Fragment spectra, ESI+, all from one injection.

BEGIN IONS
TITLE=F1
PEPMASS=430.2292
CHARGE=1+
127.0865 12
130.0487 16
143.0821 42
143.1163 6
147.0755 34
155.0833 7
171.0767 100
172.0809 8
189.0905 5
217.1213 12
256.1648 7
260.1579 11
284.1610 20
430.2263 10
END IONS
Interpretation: C18H32N5O7+; most likely C18H31N5O7 as [M+H]+. No structure assigned. Confidence 0.95. Retention 2.4 min.
Peak formulas, by exact mass: 430.2263 C18H32N5O7+ precursor; 284.1610 C13H22N3O4+ loss of C5H10N2O3; 256.1648 C12H22N3O3+ loss of C6H10N2O4; 217.1213 C12H15N3O+•; 189.0905 C12H13O2+; 171.0767 C7H11N2O3+; 143.0821 C6H11N2O2+; 127.0865 C6H11N2O+

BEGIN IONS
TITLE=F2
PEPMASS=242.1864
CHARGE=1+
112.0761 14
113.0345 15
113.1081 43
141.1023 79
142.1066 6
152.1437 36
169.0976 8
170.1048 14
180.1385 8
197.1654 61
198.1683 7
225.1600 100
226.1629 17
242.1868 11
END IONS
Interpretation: C12H24N3O2+; most likely C12H23N3O2 as [M+H]+. No structure assigned. Confidence 0.85. Retention 2.4 min.
Candidates for C12H23N3O2 [M+H]+, with the chance of each: 3-(4-aminobutyl)-6-(2-methylpropyl)piperazine-2,5-dione, CC(C)CC1NC(=O)C(CCCCN)NC1=O (25%); 3-(4-aminobutyl)-6-[(2S)-butan-2-yl]piperazine-2,5-dione, CCC(C)C1NC(=O)C(CCCCN)NC1=O (in silico) (6%); none of these (69%)
Peak formulas, by exact mass: 242.1868 C12H24N3O2+ precursor; 225.1600 C12H21N2O2+ loss of NH3; 197.1654 C11H21N2O+ loss of CH3NO; 180.1385 C11H18NO+ loss of CH6N2O; 169.0976 C8H13N2O2+ loss of C4H11N; 152.1437 C10H18N+ loss of C2H6N2O2; 141.1023 C7H13N2O+ loss of C5H11NO; 113.1081 C6H13N2+ loss of C6H11NO2; 113.0345 C4H5N2O2+ loss of C8H19N; 112.0761 C6H10NO+ loss of C6H14N2O

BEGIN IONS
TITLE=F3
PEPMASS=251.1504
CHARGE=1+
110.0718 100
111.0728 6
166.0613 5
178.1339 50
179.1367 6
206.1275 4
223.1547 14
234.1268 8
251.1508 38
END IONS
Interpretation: The ion is C12H19N4O2+. Likely class: Carboxylic acids and derivatives. Confidence 1.00. Retention 2.5 min.
Candidates for C12H18N4O2 [M+H]+, with the chance of each: Cyclo(histidyl-leucyl), CC(C)CC1NC(=O)C(Cc2cnc[nH]2)NC1=O (10%); none of these (90%)
Peak formulas, by exact mass: 251.1508 C12H19N4O2+ precursor; 223.1547 C11H19N4O+ loss of CO; 178.1339 C10H16N3+ loss of C2H3NO2; 166.0613 C7H8N3O2+ loss of C5H11N; 110.0718 C5H8N3+ loss of C7H11NO2

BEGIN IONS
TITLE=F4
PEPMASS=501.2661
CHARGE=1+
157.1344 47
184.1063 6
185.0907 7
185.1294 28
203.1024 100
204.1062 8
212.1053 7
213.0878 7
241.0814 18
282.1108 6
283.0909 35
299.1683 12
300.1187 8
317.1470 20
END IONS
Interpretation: C21H37N6O8+; most likely C21H36N6O8 as [M+H]+. No structure assigned. Likely class: Polypeptides. Confidence 0.98. Retention 2.5 min.
Candidates for C21H36N6O8 [M+H]+, with the chance of each: CC(C)CC(NC(=O)C(C)N)C(=O)NC(CC(N)=O)C(=O)N1CCCC1C(=O)NC(CO)C(=O)O (in silico) (7%); CCC(C)C(NC(=O)C(C)N)C(=O)NC(CC(N)=O)C(=O)N1CCCC1C(=O)NC(CO)C(=O)O (in silico) (4%); none of these (89%)
Peak formulas, by exact mass: 317.1470 C12H21N4O6+ loss of C9H16N2O2; 300.1187 C12H18N3O6+; 299.1683 C8H23N6O6+; 283.0909 C10H13N5O5+•; 241.0814 C10H13N2O5+; 203.1024 C8H15N2O4+; 185.1294 C9H17N2O2+; 157.1344 C8H17N2O+

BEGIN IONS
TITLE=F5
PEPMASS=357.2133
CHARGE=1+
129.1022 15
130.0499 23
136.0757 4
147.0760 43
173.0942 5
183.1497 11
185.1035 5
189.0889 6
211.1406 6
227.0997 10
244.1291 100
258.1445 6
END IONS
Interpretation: C16H29N4O5+; most likely C16H28N4O5 as [M+H]+. No structure assigned. Confidence 0.95. Retention 2.5 min.
Candidates for C16H28N4O5 [M+H]+, with the chance of each: Ile-Pro-Gln, CCC(C)C(N)C(=O)N1CCCC1C(=O)NC(CCC(N)=O)C(=O)O (22%); Leu-Pro-Gln, CC(C)CC(N)C(=O)N1CCCC1C(=O)NC(CCC(N)=O)C(=O)O (11%); none of these (67%)
Peak formulas, by exact mass: 258.1445 C11H20N3O4+ loss of C5H9NO; 244.1291 C10H18N3O4+ loss of C6H11NO; 211.1406 C6H19N4O4+ loss of C10H10O; 185.1035 C7H13N4O2+ loss of C9H16O3; 183.1497 C10H19N2O+ loss of C6H10N2O4; 147.0760 C5H11N2O3+; 136.0757 C8H10NO+; 130.0499 C5H8NO3+; 129.1022 C6H13N2O+

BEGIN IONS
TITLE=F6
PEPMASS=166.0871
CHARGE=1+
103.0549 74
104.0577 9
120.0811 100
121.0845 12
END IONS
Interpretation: [M+H]+ of C9H11NO2: Phenylalanine, NC(Cc1ccccc1)C(=O)O. Confidence 0.93. Retention 2.5 min.
Candidates for C9H11NO2 [M+H]+, with the chance of each: Phenylalanine, NC(Cc1ccccc1)C(=O)O (93%); none of these (7%)
Peak formulas, by exact mass: 120.0811 C8H10N+ phenylalanine immonium; 103.0549 C8H7+ loss of CH5NO2

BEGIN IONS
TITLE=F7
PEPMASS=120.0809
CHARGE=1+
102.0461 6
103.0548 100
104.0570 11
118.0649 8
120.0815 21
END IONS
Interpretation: The ion is C8H10N+. May be an in-source fragment. Confidence 1.00. Retention 2.5 min.
Peak formulas, by exact mass: 120.0815 C8H10N+ precursor; 103.0548 C8H7+ loss of NH3

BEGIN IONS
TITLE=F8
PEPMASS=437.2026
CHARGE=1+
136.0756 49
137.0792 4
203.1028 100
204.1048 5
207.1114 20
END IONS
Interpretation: C20H29N4O7+; most likely C20H28N4O7 as [M+H]+. No structure assigned. Confidence 0.92. Retention 2.6 min.
Candidates for C20H28N4O7 [M+H]+, with the chance of each: CC(N)C(=O)NC(Cc1ccc(O)cc1)C(=O)N1CCCC1C(=O)NC(CO)C(=O)O (in silico) (21%); none of these (79%)
Peak formulas, by exact mass: 203.1028 C8H15N2O4+; 136.0756 C8H10NO+

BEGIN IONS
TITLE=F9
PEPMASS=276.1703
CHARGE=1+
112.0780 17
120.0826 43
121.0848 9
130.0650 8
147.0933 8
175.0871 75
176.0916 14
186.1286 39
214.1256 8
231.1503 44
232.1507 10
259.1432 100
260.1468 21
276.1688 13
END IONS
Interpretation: The ion is C15H22N3O2+. Likely class: Carboxylic acids and derivatives. Confidence 1.00. Retention 2.6 min.
Candidates for C15H21N3O2 [M+H]+, with the chance of each: 3-(4-aminobutyl)-6-benzylpiperazine-2,5-dione, NCCCCC1NC(=O)C(Cc2ccccc2)NC1=O (18%); CC(C)(N)CC1NC(=O)C(Cc2ccccc2)NC1=O (in silico) (3%); none of these (79%)
Peak formulas, by exact mass: 276.1688 C15H22N3O2+ precursor; 259.1432 C15H19N2O2+ loss of NH3; 231.1503 C14H19N2O+ loss of CH3NO; 186.1286 C13H16N+ loss of C2H6N2O2; 175.0871 C10H11N2O+ loss of C5H11NO; 130.0650 C9H8N+ loss of C6H14N2O2

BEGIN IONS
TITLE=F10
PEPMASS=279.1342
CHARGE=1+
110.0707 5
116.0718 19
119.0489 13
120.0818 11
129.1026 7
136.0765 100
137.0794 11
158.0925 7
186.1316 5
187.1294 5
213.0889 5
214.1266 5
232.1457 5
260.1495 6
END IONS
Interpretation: C14H19N2O4+; most likely C14H18N2O4 as [M+H]+. No structure assigned. Confidence 0.92. Retention 2.9 min.
Peak formulas, by exact mass: 136.0765 C8H10NO+ loss of C6H9NO3; 129.1026 C6H13N2O+ loss of C8H6O3; 120.0818 C8H10N+ loss of C6H9NO4; 119.0489 C8H7O+ loss of C6H12N2O3

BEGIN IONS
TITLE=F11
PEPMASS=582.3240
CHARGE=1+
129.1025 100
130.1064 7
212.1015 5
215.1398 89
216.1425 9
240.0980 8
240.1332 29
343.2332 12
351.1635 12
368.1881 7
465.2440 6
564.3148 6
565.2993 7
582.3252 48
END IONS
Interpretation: C26H44N7O8+; most likely C26H43N7O8 as [M+H]+. No structure assigned. Confidence 0.95. Retention 3.0 min.
Peak formulas, by exact mass: 582.3252 C26H44N7O8+ precursor; 565.2993 C26H41N6O8+ loss of NH3; 564.3148 C26H42N7O7+ loss of H2O; 465.2440 C21H33N6O6+ loss of C5H11NO2; 368.1881 C11H26N7O7+; 351.1635 C11H23N6O7+; 240.1332 C9H16N6O2+•; 240.0980 C10H14N3O4+; 215.1398 C10H19N2O3+; 129.1025 C6H13N2O+

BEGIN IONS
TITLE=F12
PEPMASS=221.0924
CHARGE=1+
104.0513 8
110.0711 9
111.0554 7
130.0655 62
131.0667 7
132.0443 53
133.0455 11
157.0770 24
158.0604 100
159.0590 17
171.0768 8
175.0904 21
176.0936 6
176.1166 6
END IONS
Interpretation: C11H13N2O3+; most likely C11H12N2O3 as [M+H]+. No structure assigned. Confidence 0.97. Retention 3.1 min.
Candidates for C11H12N2O3 [M+H]+, with the chance of each: Oxindolylalanine, NC(CC1C(=O)Nc2ccccc21)C(=O)O (48%); 2-amino-3-(3-hydroxyindol-3-yl)propanoic acid, NC(CC1(O)C=Nc2ccccc21)C(=O)O (3%); NC1CC2(O)C(O)c3ccccc3N2C1=O (in silico) (3%); none of these (46%)
Peak formulas, by exact mass: 171.0768 C7H11N2O3+ loss of C4H2; 158.0604 C10H8NO+ loss of CH5NO2; 157.0770 C10H9N2+ loss of CH2O2 + H2O; 132.0443 C8H6NO+ loss of C3H7NO2; 130.0655 C9H8N+ loss of C2H5NO3; 111.0554 C5H7N2O+ loss of C6H6O2

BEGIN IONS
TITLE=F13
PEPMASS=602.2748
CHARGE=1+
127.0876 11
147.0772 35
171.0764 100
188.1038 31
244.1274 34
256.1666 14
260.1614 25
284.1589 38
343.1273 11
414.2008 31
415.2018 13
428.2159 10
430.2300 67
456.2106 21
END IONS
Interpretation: C24H40N7O11+; most likely C24H39N7O11 as [M+H]+. No structure assigned. Likely class: Carboxylic acids and derivatives. Confidence 0.93. Retention 3.1 min.
Peak formulas, by exact mass: 456.2106 C19H30N5O8+ loss of C5H10N2O3; 343.1273 C15H21NO8+•; 256.1666 C12H22N3O3+; 244.1274 C8H16N6O3+•; 188.1038 C7H14N3O3+; 171.0764 C7H11N2O3+; 147.0772 C5H11N2O3+; 127.0876 C6H11N2O+

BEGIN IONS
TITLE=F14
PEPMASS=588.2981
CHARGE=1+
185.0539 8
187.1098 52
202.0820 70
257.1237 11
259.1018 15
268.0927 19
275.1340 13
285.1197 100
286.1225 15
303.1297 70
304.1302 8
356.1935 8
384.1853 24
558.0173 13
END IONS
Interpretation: C24H42N7O10+; most likely C24H41N7O10 as [M+H]+. No structure assigned. Likely class: Carboxylic acids and derivatives. Confidence 0.93. Retention 3.2 min.
Peak formulas, by exact mass: 268.0927 C11H14N3O5+; 259.1018 C8H19O9+; 202.0820 C7H12N3O4+; 187.1098 C11H13N3+•

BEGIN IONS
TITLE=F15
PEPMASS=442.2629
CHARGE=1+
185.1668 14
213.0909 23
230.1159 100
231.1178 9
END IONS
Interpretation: C20H36N5O6+; most likely C20H35N5O6 as [M+H]+. No structure assigned. Confidence 0.97. Retention 3.2 min.
Candidates for C20H35N5O6 [M+H]+, with the chance of each: CCC(C)C(N)C(=O)NC(C(=O)N1CCCC1C(=O)NC(CC(N)=O)C(=O)O)C(C)C (in silico) (10%); CC(C)CC(N)C(=O)NC(C(=O)N1CCCC1C(=O)NC(CC(N)=O)C(=O)O)C(C)C (in silico) (7%); none of these (83%)
Peak formulas, by exact mass: 213.0909 C14H13O2+

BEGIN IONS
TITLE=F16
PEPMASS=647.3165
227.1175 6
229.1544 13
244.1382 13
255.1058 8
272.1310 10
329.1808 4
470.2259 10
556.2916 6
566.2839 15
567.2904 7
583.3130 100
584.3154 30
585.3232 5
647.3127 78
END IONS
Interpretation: No confident match or formula. Retention 3.4 min.

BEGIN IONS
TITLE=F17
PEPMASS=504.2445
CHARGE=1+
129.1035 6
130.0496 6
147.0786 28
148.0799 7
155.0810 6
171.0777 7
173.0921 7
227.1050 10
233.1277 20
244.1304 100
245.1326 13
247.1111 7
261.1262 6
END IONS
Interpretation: C24H34N5O7+; most likely C24H33N5O7 as [M+H]+. No structure assigned. Likely class: Polypeptides. Confidence 0.97. Retention 3.4 min.
Candidates for C24H33N5O7 [M+H]+, with the chance of each: NC(=O)CCC(NC(=O)C1CCCN1C(=O)C(Cc1ccc(O)cc1)NC(=O)C1CCCN1)C(=O)O (in silico) (21%); none of these (79%)
Peak formulas, by exact mass: 247.1111 C18H15O+; 244.1304 C10H18N3O4+; 233.1277 C13H17N2O2+; 227.1050 C13H13N3O+•; 173.0921 C7H13N2O3+; 155.0810 C7H11N2O2+; 147.0786 C8H9N3+•; 130.0496 C5H8NO3+

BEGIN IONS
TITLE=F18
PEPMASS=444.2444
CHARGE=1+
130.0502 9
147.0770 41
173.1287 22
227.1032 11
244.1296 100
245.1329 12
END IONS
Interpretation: C19H34N5O7+; most likely C19H33N5O7 as [M+H]+. No structure assigned. Confidence 1.00. Retention 3.5 min.
Candidates for C19H33N5O7 [M+H]+, with the chance of each: CCC(C)C(NC(=O)C(N)CO)C(=O)N1CCCC1C(=O)NC(CCC(N)=O)C(=O)O (in silico) (13%); CC(C)CC(NC(=O)C(N)CO)C(=O)N1CCCC1C(=O)NC(CCC(N)=O)C(=O)O (in silico) (6%); none of these (81%)
Peak formulas, by exact mass: 244.1296 C10H18N3O4+; 227.1032 C10H15N2O4+; 173.1287 C8H17N2O2+; 147.0770 C5H11N2O3+; 130.0502 C5H8NO3+

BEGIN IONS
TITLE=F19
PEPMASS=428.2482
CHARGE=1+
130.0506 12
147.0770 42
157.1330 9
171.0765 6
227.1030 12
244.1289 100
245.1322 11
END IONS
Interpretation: C19H34N5O6+; most likely C19H33N5O6 as [M+H]+. No structure assigned. Likely class: Polypeptides. Confidence 0.99. Retention 3.6 min.
Candidates for C19H33N5O6 [M+H]+, with the chance of each: CCC(C)C(NC(=O)C(C)N)C(=O)N1CCCC1C(=O)NC(CCC(N)=O)C(=O)O (in silico) (13%); CC(C)CC(NC(=O)C(C)N)C(=O)N1CCCC1C(=O)NC(CCC(N)=O)C(=O)O (in silico) (8%); none of these (79%)
Peak formulas, by exact mass: 244.1289 C10H18N3O4+ loss of C9H16N2O2; 227.1030 C10H15N2O4+; 171.0765 C7H11N2O3+; 157.1330 C8H17N2O+; 147.0770 C5H11N2O3+; 130.0506 C5H8NO3+

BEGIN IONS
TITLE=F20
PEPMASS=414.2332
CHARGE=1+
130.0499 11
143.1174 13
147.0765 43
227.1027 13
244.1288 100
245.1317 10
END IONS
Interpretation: C18H32N5O6+; most likely C18H31N5O6 as [M+H]+. No structure assigned. Likely class: Polypeptides. Confidence 0.97. Retention 3.6 min.
Peak formulas, by exact mass: 244.1288 C10H18N3O4+ loss of C8H14N2O2; 227.1027 C10H15N2O4+ loss of C8H17N3O2; 147.0765 C5H11N2O3+; 143.1174 C7H15N2O+; 130.0499 C5H8NO3+

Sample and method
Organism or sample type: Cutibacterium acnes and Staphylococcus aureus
Acquired on: maXis
Study design: Monocultures and cocultures of the skin bacteria Cutibacterium acnes and Staphylococcus aureus were grown anaerobically in BHI medium with XAD16 resin. The study asks how coculture changes the secreted metabolite profile compared with monocultures and medium controls.
Extract: methanol-water (4:1)
Material: culture XAD16 extract
Setting: anaerobic
Method: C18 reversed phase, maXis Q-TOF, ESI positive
Medium: BHI with XAD16
Strain: KPA171202 and JE2
Treatment: coculture
Project: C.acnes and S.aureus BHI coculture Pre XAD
